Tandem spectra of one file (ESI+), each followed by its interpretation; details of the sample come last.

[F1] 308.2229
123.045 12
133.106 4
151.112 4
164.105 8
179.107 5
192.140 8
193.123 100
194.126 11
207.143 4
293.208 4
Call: Composition C18H30NO3+; not identified further. RT = 6.4 min.
Assigned peaks: 123.045 C7H7O2+ | 151.112 C10H15O+ | 179.107 C11H15O2+ | 192.140 C12H18NO+ | 193.123 C12H17O2+

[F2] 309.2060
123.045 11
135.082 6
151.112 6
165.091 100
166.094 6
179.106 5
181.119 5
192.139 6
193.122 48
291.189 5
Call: C18H29O4+; most likely C18H28O4 as [M+H]+. No structure assigned. RT = 6.4 min.
Assigned peaks: 123.045 C7H7O2+ | 135.082 C9H11O+ | 151.112 C10H15O+ | 165.091 C10H13O2+ | 179.106 C11H15O2+ | 193.122 C12H17O2+

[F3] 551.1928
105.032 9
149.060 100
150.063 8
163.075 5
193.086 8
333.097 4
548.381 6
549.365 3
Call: C30H31O10+; most likely C30H30O10 as [M+H]+. No structure assigned. RT = 6.7 min.
Assigned peaks: 105.032 C7H5O+ | 149.060 C9H9O2+ | 163.075 C10H11O2+ | 193.086 C11H13O3+ | 333.097 C17H17O7+
Ranked candidates for C30H30O10 [M+H]+: O=C(OCCOCCOC(=O)c1ccccc1C(=O)OCCOCCOC(=O)c1ccccc1)c1ccccc1 (in silico) (0.22) | not listed (0.78)

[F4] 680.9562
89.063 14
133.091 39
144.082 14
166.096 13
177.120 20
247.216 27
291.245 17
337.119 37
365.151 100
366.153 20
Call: Unknown. RT = 7.0 min

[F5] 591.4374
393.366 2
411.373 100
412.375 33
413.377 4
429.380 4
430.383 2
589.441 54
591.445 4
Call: Unassigned. RT = 8.0 min

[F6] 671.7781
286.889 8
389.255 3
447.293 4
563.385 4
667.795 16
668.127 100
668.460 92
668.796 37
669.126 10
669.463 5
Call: No annotation. RT = 11.2 min

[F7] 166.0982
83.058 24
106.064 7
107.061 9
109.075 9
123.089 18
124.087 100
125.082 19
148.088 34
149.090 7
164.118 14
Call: C8H12N3O+; most likely C8H11N3O as [M+H]+. No structure assigned. RT = 12.1 min.
Assigned peaks: 106.064 C7H8N+ | 107.061 C6H7N2+ | 109.075 C6H9N2+ | 124.087 C6H10N3+ | 148.088 C8H10N3+

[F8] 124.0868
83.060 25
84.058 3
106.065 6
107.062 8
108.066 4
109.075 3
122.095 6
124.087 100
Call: Composition C6H10N3+; not identified further. RT = 12.2 min.
Assigned peaks: 83.060 C4H7N2+ | 107.062 C6H7N2+ | 124.087 C6H10N3+ precursor

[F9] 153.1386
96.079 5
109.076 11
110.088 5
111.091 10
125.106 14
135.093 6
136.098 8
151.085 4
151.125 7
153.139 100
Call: Composition C9H17N2+; not identified further. RT = 12.2 min.
Assigned peaks: 109.076 C6H9N2+ | 111.091 C6H11N2+ | 125.106 C7H13N2+ | 153.139 C9H17N2+ precursor

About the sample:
Sample origin: Homo sapiens
Mass spectrometer: maXis
Study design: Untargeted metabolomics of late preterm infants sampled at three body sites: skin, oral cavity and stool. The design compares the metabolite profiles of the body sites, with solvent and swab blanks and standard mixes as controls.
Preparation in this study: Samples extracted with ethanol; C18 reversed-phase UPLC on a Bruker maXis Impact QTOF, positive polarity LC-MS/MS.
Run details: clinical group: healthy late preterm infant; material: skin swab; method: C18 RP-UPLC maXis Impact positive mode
